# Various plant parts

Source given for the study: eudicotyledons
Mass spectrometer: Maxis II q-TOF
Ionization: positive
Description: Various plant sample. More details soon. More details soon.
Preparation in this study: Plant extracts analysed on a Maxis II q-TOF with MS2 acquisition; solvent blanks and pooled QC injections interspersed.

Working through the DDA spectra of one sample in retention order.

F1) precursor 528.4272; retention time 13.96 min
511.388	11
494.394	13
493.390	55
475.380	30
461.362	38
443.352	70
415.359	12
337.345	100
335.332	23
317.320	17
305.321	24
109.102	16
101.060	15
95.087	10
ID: C30H58NO6+; most likely C30H54O6 as [M+NH4]+. No structure assigned.
Peaks: 101.060 = C5H9O2+ | 305.321 = C22H41+ | 317.320 = C23H41+ | 335.332 = C23H43O+ | 337.345 = C23H45O+ | 415.359 = C28H47O2+ | 443.352 = C29H47O3+ (loss of CH11NO3) | 461.362 = C29H49O4+ (loss of CH9NO2) | 475.380 = C30H51O4+ (loss of 2 H2O + NH3) | 493.390 = C30H53O5+ (loss of H2O + NH3)

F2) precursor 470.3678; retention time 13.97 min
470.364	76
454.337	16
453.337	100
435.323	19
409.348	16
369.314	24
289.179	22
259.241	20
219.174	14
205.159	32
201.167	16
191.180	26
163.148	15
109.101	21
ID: Level 4: C27H52NO3S+.
Peaks: 109.101 = C8H13+ | 201.167 = C12H25S+ | 205.159 = C14H21O+ | 219.174 = C15H23O+ | 259.241 = C19H31+ | 369.314 = C26H41O+ | 409.348 = C26H49OS+ (loss of CH3NO2) | 453.337 = C27H49O3S+ (loss of NH3) | 454.337 = C26H48NO3S+ (loss of CH4) | 470.364 = C27H52NO3S+ (precursor)

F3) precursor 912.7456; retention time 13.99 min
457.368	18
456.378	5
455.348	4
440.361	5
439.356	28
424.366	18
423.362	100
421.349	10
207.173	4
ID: Not annotated.

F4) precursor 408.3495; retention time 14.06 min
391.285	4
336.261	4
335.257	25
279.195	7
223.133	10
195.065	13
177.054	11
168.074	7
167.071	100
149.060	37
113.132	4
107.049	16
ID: Ion formula C25H46NO3+; adduct and structure open.
Peaks: 107.049 = C7H7O+ | 113.132 = C8H17+ | 149.060 = C9H9O2+ | 167.071 = C9H11O3+ | 223.133 = C13H19O3+ | 279.195 = C17H27O3+ | 335.257 = C21H35O3+ (loss of C4H11N)

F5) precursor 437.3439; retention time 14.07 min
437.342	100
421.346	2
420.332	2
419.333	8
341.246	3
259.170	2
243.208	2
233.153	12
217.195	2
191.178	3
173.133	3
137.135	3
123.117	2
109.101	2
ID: Best ion formula, uncertain: C30H45O2+.
Peaks: 109.101 = C8H13+ | 173.133 = C13H17+ | 217.195 = C16H25+ | 233.153 = C15H21O2+ | 259.170 = C17H23O2+ | 341.246 = C23H33O2+ (loss of C7H12) | 419.333 = C30H43O+ (loss of H2O) | 437.342 = C30H45O2+ (precursor)
